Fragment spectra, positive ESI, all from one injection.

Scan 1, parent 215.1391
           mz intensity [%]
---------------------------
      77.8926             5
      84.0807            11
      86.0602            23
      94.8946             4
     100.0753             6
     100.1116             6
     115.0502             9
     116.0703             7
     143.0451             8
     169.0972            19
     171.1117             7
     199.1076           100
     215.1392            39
Best ion formula, uncertain: C10H19N2O3+. Confidence 0.59. RT 5.3 min.
Peaks: m/z 84.0807 C5H10N+; m/z 86.0602 C4H8NO+; m/z 100.0753 C5H10NO+; m/z 100.1116 C6H14N+; m/z 115.0502 C4H7N2O2+; m/z 116.0703 C5H10NO2+ (loss of C5H9NO); m/z 143.0451 C5H7N2O3+ (loss of C5H12); m/z 169.0972 C8H13N2O2+ (loss of C2H6O); m/z 199.1076 C9H15N2O3+ (loss of CH4); m/z 215.1392 C10H19N2O3+ (precursor)

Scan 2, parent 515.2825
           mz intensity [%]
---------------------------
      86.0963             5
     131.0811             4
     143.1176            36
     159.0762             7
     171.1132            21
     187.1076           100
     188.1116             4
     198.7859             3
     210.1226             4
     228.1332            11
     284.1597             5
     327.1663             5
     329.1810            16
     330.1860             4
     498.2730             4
C22H39N6O8+; most likely C22H38N6O8 as [M+H]+. No structure assigned. Class: Polypeptides. Confidence 0.94. RT 5.4 min.
Peaks: m/z 86.0963 C5H12N+; m/z 131.0811 C5H11N2O2+; m/z 143.1176 C7H15N2O+; m/z 159.0762 C6H11N2O3+; m/z 171.1132 C8H15N2O2+; m/z 187.1076 C8H15N2O3+; m/z 228.1332 C8H16N6O2+•; m/z 284.1597 C13H22N3O4+; m/z 327.1663 C14H23N4O5+; m/z 329.1810 C14H25N4O5+

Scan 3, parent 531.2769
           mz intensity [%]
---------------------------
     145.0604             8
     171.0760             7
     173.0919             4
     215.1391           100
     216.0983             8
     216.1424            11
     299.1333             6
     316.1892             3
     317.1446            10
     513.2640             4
C22H39N6O9+; most likely C22H38N6O9 as [M+H]+. No structure assigned. Class: Carboxylic acids and derivatives. Confidence 0.97. RT 5.4 min.
Peaks: m/z 145.0604 C5H9N2O3+; m/z 171.0760 C7H11N2O3+; m/z 215.1391 C10H19N2O3+; m/z 216.0983 C8H14N3O4+; m/z 299.1333 C11H23O9+; m/z 317.1446 C12H21N4O6+

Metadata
Organism or sample type: Homo sapiens
Instrument: Q Exactive
Run details: extract: methanol, then water/methanol 4:1; material: sputum; clinical group: cystic fibrosis; treatment: tobramycin; method: HILIC positive DDA Q Exactive
Data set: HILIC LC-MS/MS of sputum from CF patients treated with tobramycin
